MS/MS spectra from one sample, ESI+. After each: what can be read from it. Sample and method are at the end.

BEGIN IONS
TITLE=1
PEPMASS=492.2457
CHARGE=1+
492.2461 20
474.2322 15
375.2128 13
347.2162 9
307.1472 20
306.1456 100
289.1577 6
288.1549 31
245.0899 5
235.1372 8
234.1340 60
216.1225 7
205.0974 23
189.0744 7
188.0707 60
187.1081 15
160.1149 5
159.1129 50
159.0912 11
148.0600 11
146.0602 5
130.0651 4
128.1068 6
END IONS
Likely formula C23H33N5O7 ([M+H]+, ion C23H34N5O7+). Confidence 0.99. Observed at 3.6 min.
Annotated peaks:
- 128.1068 = C7H14NO+
- 130.0651 = C9H8N+
- 146.0602 = C9H8NO+
- 148.0600 = C5H10NO4+
- 159.0912 = C10H11N2+
- 159.1129 = C7H15N2O2+
- 187.1081 = C8H15N2O3+
- 188.0707 = C11H10NO2+
- 205.0974 = C11H13N2O2+
- 216.1225 = C10H18NO4+
- 288.1549 = C12H22N3O5+
- 306.1456 = C15H20N3O4+ loss of C8H14N2O3
- 375.2128 = C17H31N2O7+ loss of C6H3N3
- 474.2322 = C23H32N5O6+ loss of H2O
- 492.2461 = precursor
Candidates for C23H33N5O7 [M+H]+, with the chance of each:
- 0.13 CC(C)C(NC(=O)C(N)CO)C(=O)NC(C(=O)NC(Cc1c[nH]c2ccccc12)C(=O)O)C(C)O (in silico)
- 0.04 CC(C)C(NC(=O)C(N)CO)C(=O)NC(CCO)C(=O)NC(Cc1c[nH]c2ccccc12)C(=O)O (in silico)
- 0.83 other

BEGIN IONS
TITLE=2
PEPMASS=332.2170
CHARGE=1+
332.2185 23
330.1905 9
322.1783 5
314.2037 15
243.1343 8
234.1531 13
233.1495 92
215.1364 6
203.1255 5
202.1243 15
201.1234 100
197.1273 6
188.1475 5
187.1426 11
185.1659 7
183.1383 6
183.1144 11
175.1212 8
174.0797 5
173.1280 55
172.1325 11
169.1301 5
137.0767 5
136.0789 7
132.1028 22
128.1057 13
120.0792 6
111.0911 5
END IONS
Likely formula C15H29N3O5 ([M+H]+, ion C15H30N3O5+). Confidence 0.94. Observed at 3.2 min.
Annotated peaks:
- 111.0911 = C6H11N2+
- 132.1028 = C6H14NO2+
- 172.1325 = C9H18NO2+ loss of C6H12N2O3
- 173.1280 = C8H17N2O2+ loss of C7H13NO3
- 183.1383 = C11H19O2+ loss of C4H11N3O3
- 185.1659 = C10H21N2O+ loss of C5H9NO4
- 197.1273 = C10H17N2O2+ loss of C5H13NO3
- 201.1234 = C9H17N2O3+ loss of C6H13NO2
- 233.1495 = C10H21N2O4+ loss of C5H9NO
- 243.1343 = C11H19N2O4+ loss of C4H11NO
- 332.2185 = precursor

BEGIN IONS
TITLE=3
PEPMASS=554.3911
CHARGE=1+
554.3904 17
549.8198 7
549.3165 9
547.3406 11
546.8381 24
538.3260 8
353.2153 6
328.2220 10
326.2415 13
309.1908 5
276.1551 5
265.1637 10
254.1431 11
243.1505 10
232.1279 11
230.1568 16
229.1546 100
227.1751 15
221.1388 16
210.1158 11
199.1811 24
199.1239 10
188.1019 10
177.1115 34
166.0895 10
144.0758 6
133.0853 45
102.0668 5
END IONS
Likely formula C28H51N5O6 ([M+H]+, ion C28H52N5O6+). Confidence 0.91. Observed at 4.1 min.
Annotated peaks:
- 102.0668 = C3H8N3O+
- 144.0758 = C5H10N3O2+
- 188.1019 = C7H14N3O3+
- 199.1239 = C13H15N2+
- 199.1811 = C11H23N2O+
- 210.1158 = C14H14N2+•
- 227.1751 = C12H23N2O2+
- 229.1546 = C11H21N2O3+
- 232.1279 = C9H18N3O4+
- 243.1505 = C15H19N2O+
- 265.1637 = C12H25O6+
- 276.1551 = C11H22N3O5+
- 309.1908 = C15H25N4O3+
- 328.2220 = C16H30N3O4+
- 554.3904 = precursor

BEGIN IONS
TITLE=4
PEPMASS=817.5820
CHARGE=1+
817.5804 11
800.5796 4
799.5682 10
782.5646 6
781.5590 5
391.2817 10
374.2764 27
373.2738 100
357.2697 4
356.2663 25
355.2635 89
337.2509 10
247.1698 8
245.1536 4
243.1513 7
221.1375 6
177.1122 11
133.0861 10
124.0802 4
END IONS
The ion is C48H81O10+. Confidence 1.00. Observed at 4.9 min.
Annotated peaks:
- 245.1536 = C16H21O2+
- 247.1698 = C16H23O2+
- 337.2509 = C24H33O+
- 355.2635 = C24H35O2+
- 373.2738 = C24H37O3+
- 391.2817 = C24H39O4+
- 781.5590 = C48H77O8+ loss of 2 H2O
- 799.5682 = C48H79O9+ loss of H2O
- 817.5804 = precursor
Candidates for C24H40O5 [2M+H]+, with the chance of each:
- 0.30 cholic acid, CC(CCC(=O)O)C1CCC2C3C(O)CC4CC(O)CCC4(C)C3CC(O)C12C
- 0.70 other

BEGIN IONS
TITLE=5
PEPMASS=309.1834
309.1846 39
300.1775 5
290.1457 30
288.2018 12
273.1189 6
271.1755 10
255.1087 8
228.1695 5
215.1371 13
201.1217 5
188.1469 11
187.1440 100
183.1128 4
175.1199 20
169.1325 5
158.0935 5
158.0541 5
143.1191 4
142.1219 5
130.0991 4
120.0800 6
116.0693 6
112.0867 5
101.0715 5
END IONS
Unassigned. Observed at 3.1 min.

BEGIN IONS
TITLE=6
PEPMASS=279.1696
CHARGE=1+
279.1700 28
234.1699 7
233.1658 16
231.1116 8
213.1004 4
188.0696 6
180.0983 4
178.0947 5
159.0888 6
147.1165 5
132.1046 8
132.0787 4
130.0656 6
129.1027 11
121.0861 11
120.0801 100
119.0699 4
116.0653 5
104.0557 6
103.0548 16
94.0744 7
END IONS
Likely formula C15H22N2O3 ([M+H]+, ion C15H23N2O3+). Confidence 0.96. Observed at 3.3 min.
Annotated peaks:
- 103.0548 = C8H7+ loss of C7H16N2O3
- 119.0699 = C5H11O3+ loss of C10H12N2
- 120.0801 = C8H10N+ loss of C7H13NO3
- 129.1027 = C6H13N2O+ loss of C9H10O2
- 130.0656 = C9H8N+ loss of C6H15NO3
- 147.1165 = C11H15+ loss of C4H8N2O3
- 231.1116 = C13H15N2O2+ loss of C2H8O
- 233.1658 = C14H21N2O+ loss of CH2O2
- 279.1700 = precursor

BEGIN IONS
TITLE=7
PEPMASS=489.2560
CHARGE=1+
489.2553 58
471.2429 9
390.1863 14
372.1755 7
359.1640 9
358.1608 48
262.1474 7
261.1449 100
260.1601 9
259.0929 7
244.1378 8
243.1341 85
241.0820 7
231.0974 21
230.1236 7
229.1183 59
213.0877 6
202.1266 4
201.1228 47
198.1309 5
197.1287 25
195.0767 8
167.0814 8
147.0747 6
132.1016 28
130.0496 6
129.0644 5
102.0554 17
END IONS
Likely formula C21H36N4O9 ([M+H]+, ion C21H37N4O9+). Likely class: Polypeptides. Confidence 1.00. Observed at 3.2 min.
Annotated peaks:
- 102.0554 = C4H8NO2+
- 130.0496 = C5H8NO3+
- 132.1016 = C6H14NO2+
- 167.0814 = C8H11N2O2+
- 195.0767 = C9H11N2O3+
- 197.1287 = C10H17N2O2+
- 201.1228 = C9H17N2O3+
- 213.0877 = C9H13N2O4+
- 229.1183 = C10H17N2O4+
- 231.0974 = C9H15N2O5+
- 241.0820 = C10H13N2O5+
- 243.1341 = C11H19N2O4+
- 259.0929 = C10H15N2O6+
- 260.1601 = C11H22N3O4+
- 261.1449 = C11H21N2O5+
- 358.1608 = C15H24N3O7+ loss of C6H13NO2
- 372.1755 = C16H26N3O7+ loss of C5H11NO2
- 390.1863 = C16H28N3O8+ loss of C5H9NO
- 471.2429 = C21H35N4O8+ loss of H2O
- 489.2553 = precursor
Candidates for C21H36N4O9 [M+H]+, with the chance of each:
- 0.06 CC(C)CC(NC(=O)C(CCC(=O)O)NC(=O)C(CCC(=O)O)NC(=O)C(N)C(C)C)C(=O)O (in silico)
- 0.04 CCC(C)C(NC(=O)C(CCC(=O)O)NC(=O)C(CCC(=O)O)NC(=O)C(N)C(C)C)C(=O)O (in silico)
- 0.90 other

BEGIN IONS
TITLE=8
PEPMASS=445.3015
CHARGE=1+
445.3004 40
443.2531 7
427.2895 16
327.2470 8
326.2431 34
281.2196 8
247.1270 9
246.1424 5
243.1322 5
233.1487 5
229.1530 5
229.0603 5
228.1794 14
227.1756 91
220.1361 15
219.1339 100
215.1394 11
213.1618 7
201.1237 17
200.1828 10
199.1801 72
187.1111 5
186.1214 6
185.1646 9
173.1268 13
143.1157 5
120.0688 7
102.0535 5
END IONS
Likely formula C21H40N4O6 ([M+H]+, ion C21H41N4O6+). Confidence 0.96. Observed at 3.3 min.
Annotated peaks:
- 185.1646 = C10H21N2O+
- 187.1111 = C13H15O+
- 199.1801 = C11H23N2O+
- 201.1237 = C9H17N2O3+
- 215.1394 = C10H19N2O3+
- 219.1339 = C9H19N2O4+
- 227.1756 = C12H23N2O2+
- 229.0603 = C12H9N2O3+
- 233.1487 = C10H21N2O4+
- 243.1322 = C11H19N2O4+
- 281.2196 = C11H29N4O4+ loss of C10H12O2
- 326.2431 = C17H32N3O3+ loss of C4H9NO3
- 427.2895 = C21H39N4O5+ loss of H2O
- 445.3004 = precursor
Candidates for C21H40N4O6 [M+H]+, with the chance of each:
- 0.09 CCC(C)C(NC(=O)C(N)CC(C)C)C(=O)NC(C(=O)NC(C(=O)O)C(C)O)C(C)C (in silico)
- 0.03 CCC(C)C(N)C(=O)NC(CC(C)C)C(=O)NC(C(=O)NC(C(=O)O)C(C)O)C(C)C (in silico)
- 0.03 CCC(C)C(N)C(=O)NC(C(=O)NC(C(=O)NC(C(=O)O)C(C)O)C(C)C)C(C)CC (in silico)
- 0.85 other

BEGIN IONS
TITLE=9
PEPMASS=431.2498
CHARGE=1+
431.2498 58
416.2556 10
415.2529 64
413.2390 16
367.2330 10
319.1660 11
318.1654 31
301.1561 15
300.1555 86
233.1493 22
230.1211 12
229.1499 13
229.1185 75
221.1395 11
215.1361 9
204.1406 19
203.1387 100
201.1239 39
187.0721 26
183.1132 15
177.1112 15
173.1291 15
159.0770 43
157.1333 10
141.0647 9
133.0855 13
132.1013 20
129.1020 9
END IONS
Likely formula C19H34N4O7 ([M+H]+, ion C19H35N4O7+). Confidence 0.98. Observed at 3.3 min.
Annotated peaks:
- 129.1020 = C6H13N2O+
- 132.1013 = C6H14NO2+
- 133.0855 = C6H13O3+
- 157.1333 = C8H17N2O+
- 159.0770 = C6H11N2O3+
- 173.1291 = C8H17N2O2+
- 177.1112 = C8H17O4+
- 183.1132 = C9H15N2O2+
- 187.0721 = C7H11N2O4+
- 201.1239 = C9H17N2O3+
- 203.1387 = C9H19N2O3+
- 229.1185 = C10H17N2O4+
- 233.1493 = C10H21N2O4+ loss of C9H14N2O3
- 300.1555 = C13H22N3O5+ loss of C6H13NO2
- 318.1654 = C13H24N3O6+ loss of C6H11NO
- 367.2330 = C18H31N4O4+ loss of CH2O2 + H2O
- 413.2390 = C19H33N4O6+ loss of H2O
- 431.2498 = precursor

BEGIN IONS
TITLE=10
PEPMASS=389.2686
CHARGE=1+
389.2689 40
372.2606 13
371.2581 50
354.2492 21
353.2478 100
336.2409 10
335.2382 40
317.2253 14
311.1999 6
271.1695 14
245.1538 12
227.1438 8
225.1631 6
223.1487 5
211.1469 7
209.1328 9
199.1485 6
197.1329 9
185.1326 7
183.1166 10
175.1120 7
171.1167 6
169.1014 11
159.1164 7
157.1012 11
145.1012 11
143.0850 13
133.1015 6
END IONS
The ion is C24H37O4+. Confidence 1.00. Observed at 4.9 min.
Annotated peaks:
- 133.1015 = C10H13+
- 143.0850 = C11H11+
- 145.1012 = C11H13+
- 157.1012 = C12H13+
- 159.1164 = C12H15+
- 169.1014 = C13H13+
- 171.1167 = C13H15+
- 175.1120 = C12H15O+
- 183.1166 = C14H15+
- 185.1326 = C14H17+
- 197.1329 = C15H17+ loss of C9H20O4
- 199.1485 = C15H19+ loss of C9H18O4
- 209.1328 = C16H17+ loss of C8H20O4
- 211.1469 = C16H19+ loss of C8H18O4
- 225.1631 = C17H21+ loss of C7H16O4
- 227.1438 = C16H19O+ loss of C8H18O3
- 245.1538 = C16H21O2+ loss of C8H16O2
- 271.1695 = C18H23O2+ loss of C6H14O2
- 311.1999 = C21H27O2+ loss of C3H10O2
- 317.2253 = C24H29+ loss of H8O4
- 335.2382 = C24H31O+ loss of 3 H2O
- 353.2478 = C24H33O2+ loss of 2 H2O
- 371.2581 = C24H35O3+ loss of H2O
- 389.2689 = precursor

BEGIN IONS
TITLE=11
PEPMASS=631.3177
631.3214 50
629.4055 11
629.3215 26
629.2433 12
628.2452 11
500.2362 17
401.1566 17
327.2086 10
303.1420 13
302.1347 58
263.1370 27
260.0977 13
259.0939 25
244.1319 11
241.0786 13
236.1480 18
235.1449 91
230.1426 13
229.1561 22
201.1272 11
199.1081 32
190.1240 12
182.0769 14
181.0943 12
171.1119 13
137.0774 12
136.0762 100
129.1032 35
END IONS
Not annotated. Observed at 3.3 min.

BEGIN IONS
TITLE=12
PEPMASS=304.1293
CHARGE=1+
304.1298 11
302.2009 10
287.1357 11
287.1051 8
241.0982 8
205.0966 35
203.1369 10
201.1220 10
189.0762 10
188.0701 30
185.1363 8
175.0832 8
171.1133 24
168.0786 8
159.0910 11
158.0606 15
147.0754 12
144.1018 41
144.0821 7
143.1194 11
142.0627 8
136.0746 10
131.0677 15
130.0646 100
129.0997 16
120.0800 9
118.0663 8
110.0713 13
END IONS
The ion is C15H18N3O4+. Likely class: Carboxylic acids and derivatives. Confidence 0.95. Observed at 3.1 min.
Annotated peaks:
- 110.0713 = C5H8N3+ loss of C10H10O4
- 120.0800 = C8H10N+ loss of C7H8N2O4
- 130.0646 = C9H8N+ loss of C6H10N2O4
- 144.1018 = C7H14NO2+ loss of C8H4N2O2
- 147.0754 = C5H11N2O3+ loss of C10H7NO
- 158.0606 = C10H8NO+ loss of C5H10N2O3
- 159.0910 = C10H11N2+ loss of C5H7NO4
- 188.0701 = C11H10NO2+ loss of C4H8N2O2
- 205.0966 = C11H13N2O2+ loss of C4H5NO2
- 241.0982 = C14H13N2O2+ loss of CH5NO2
- 304.1298 = precursor

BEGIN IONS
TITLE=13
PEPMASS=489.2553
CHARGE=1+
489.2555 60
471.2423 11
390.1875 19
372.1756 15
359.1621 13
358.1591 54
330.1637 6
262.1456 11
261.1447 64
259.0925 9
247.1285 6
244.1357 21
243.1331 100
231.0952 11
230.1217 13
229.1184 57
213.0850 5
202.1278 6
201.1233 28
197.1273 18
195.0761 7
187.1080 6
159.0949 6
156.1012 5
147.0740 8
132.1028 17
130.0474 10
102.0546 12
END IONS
Likely formula C21H36N4O9 ([M+H]+, ion C21H37N4O9+). Likely class: Polypeptides. Confidence 0.98. Observed at 3.1 min.
Annotated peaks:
- 102.0546 = C4H8NO2+
- 132.1028 = C6H14NO2+
- 156.1012 = C8H14NO2+
- 187.1080 = C8H15N2O3+
- 195.0761 = C9H11N2O3+
- 197.1273 = C10H17N2O2+
- 201.1233 = C9H17N2O3+
- 229.1184 = C10H17N2O4+
- 243.1331 = C11H19N2O4+
- 247.1285 = C10H19N2O5+
- 259.0925 = C10H15N2O6+
- 261.1447 = C11H21N2O5+
- 358.1591 = C15H24N3O7+ loss of C6H13NO2
- 372.1756 = C16H26N3O7+ loss of C5H11NO2
- 390.1875 = C16H28N3O8+ loss of C5H9NO
- 471.2423 = C21H35N4O8+ loss of H2O
- 489.2555 = precursor
Candidates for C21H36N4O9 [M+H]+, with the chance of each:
- 0.06 CC(C)CC(NC(=O)C(CCC(=O)O)NC(=O)C(CCC(=O)O)NC(=O)C(N)C(C)C)C(=O)O (in silico)
- 0.04 CCC(C)C(NC(=O)C(CCC(=O)O)NC(=O)C(CCC(=O)O)NC(=O)C(N)C(C)C)C(=O)O (in silico)
- 0.90 other

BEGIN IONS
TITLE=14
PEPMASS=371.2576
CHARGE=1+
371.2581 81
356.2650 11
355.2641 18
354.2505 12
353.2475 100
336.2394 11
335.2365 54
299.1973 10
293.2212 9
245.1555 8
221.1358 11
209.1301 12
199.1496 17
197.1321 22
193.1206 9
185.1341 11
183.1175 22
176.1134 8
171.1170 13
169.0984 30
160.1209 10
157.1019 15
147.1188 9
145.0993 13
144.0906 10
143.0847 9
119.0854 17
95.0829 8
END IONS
The ion is C24H35O3+. Confidence 1.00. Observed at 4.9 min.
Annotated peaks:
- 119.0854 = C9H11+
- 143.0847 = C11H11+
- 157.1019 = C12H13+
- 171.1170 = C13H15+
- 183.1175 = C14H15+ loss of C10H20O3
- 197.1321 = C15H17+ loss of C9H18O3
- 335.2365 = C24H31O+ loss of 2 H2O
- 353.2475 = C24H33O2+ loss of H2O
- 371.2581 = precursor

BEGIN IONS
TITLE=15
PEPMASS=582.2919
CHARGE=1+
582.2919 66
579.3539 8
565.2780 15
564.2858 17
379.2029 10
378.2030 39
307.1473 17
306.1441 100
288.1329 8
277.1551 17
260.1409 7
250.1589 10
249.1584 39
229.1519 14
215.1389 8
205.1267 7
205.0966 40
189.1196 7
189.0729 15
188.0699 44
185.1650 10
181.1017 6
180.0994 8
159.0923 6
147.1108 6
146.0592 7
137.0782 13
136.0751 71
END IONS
Likely formula C30H39N5O7 ([M+H]+, ion C30H40N5O7+). Confidence 0.96. Observed at 4.0 min.
Annotated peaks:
- 136.0751 = C8H10NO+
- 146.0592 = C9H8NO+
- 159.0923 = C10H11N2+
- 181.1017 = C14H13+
- 185.1650 = C10H21N2O+
- 188.0699 = C11H10NO2+
- 205.0966 = C11H13N2O2+
- 215.1389 = C10H19N2O3+
- 277.1551 = C15H21N2O3+
- 288.1329 = C15H18N3O3+
- 306.1441 = C15H20N3O4+
- 378.2030 = C19H28N3O5+
- 379.2029 = C23H27N2O3+
- 582.2919 = precursor
Candidates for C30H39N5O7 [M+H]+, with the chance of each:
- 0.09 CCC(C)C(NC(=O)C(N)Cc1ccc(O)cc1)C(=O)NC(C(=O)NC(Cc1c[nH]c2ccccc12)C(=O)O)C(C)O (in silico)
- 0.06 CC(C)CC(NC(=O)C(N)Cc1ccc(O)cc1)C(=O)NC(C(=O)NC(Cc1c[nH]c2ccccc12)C(=O)O)C(C)O (in silico)
- 0.85 other

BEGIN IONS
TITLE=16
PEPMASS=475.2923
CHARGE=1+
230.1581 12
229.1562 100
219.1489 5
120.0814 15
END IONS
The ion is C25H39N4O5+. Confidence 1.00. Observed at 4.0 min.
Annotated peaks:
- 120.0814 = C8H10N+
- 219.1489 = C13H19N2O+
- 229.1562 = C14H19N3+•

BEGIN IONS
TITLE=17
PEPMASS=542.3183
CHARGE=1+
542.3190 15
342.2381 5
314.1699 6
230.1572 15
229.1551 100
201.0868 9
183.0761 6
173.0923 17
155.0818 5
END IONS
Likely formula C25H43N5O8 ([M+H]+, ion C25H44N5O8+). Likely class: Polypeptides. Confidence 0.98. Observed at 3.7 min.
Annotated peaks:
- 155.0818 = C7H11N2O2+
- 173.0923 = C7H13N2O3+
- 183.0761 = C8H11N2O3+
- 201.0868 = C8H13N2O4+
- 229.1551 = C11H21N2O3+
- 314.1699 = C14H24N3O5+
- 342.2381 = C17H32N3O4+
- 542.3190 = precursor

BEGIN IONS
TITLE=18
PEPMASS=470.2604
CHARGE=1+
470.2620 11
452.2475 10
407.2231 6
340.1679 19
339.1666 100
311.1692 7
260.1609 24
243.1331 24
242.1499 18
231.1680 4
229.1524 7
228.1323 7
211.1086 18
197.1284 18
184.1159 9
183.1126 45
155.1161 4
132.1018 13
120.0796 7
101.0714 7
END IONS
Likely formula C21H35N5O7 ([M+H]+, ion C21H36N5O7+). Confidence 0.96. Observed at 3.7 min.
Annotated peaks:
- 101.0714 = C4H9N2O+
- 132.1018 = C6H14NO2+
- 183.1126 = C9H15N2O2+
- 197.1284 = C10H17N2O2+
- 211.1086 = C10H15N2O3+
- 242.1499 = C11H20N3O3+
- 243.1331 = C11H19N2O4+
- 260.1609 = C11H22N3O4+
- 339.1666 = C15H23N4O5+ loss of C6H13NO2
- 452.2475 = C21H34N5O6+ loss of H2O
- 470.2620 = precursor
Candidates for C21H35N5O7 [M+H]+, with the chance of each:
- 0.12 CC(C)CC(NC(=O)C(CCC(N)=O)NC(=O)C(NC(=O)C1CCC(=O)N1)C(C)C)C(=O)O (in silico)
- 0.07 CCC(C)C(NC(=O)C(CCC(N)=O)NC(=O)C(NC(=O)C1CCC(=O)N1)C(C)C)C(=O)O (in silico)
- 0.81 other

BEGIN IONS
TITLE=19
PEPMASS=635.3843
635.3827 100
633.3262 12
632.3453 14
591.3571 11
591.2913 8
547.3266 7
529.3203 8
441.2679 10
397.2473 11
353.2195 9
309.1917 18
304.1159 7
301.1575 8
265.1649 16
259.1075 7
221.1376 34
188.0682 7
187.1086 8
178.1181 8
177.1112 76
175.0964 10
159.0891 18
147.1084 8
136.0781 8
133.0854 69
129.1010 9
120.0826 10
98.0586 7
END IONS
Unassigned. Observed at 3.7 min.

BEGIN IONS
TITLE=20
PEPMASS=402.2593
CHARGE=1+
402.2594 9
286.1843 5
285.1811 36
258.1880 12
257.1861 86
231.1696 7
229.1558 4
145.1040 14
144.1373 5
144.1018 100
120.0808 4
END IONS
Likely formula C19H35N3O6 ([M+H]+, ion C19H36N3O6+). Confidence 0.95. Observed at 3.6 min.
Annotated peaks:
- 120.0808 = C8H10N+
- 144.1018 = C7H14NO2+
- 144.1373 = C8H18NO+
- 229.1558 = C11H21N2O3+ loss of C8H15NO3
- 231.1696 = C11H23N2O3+ loss of C8H13NO3
- 257.1861 = C13H25N2O3+ loss of C6H11NO3
- 285.1811 = C14H25N2O4+ loss of C5H11NO2
- 402.2594 = precursor

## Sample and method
Species: Homo sapiens
Instrument: maXis
Study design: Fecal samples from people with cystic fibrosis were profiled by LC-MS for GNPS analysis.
Material: feces
Clinical group: cystic fibrosis
Study: CF Fecal study
Tags: cystic fibrosis, fecal
MassIVE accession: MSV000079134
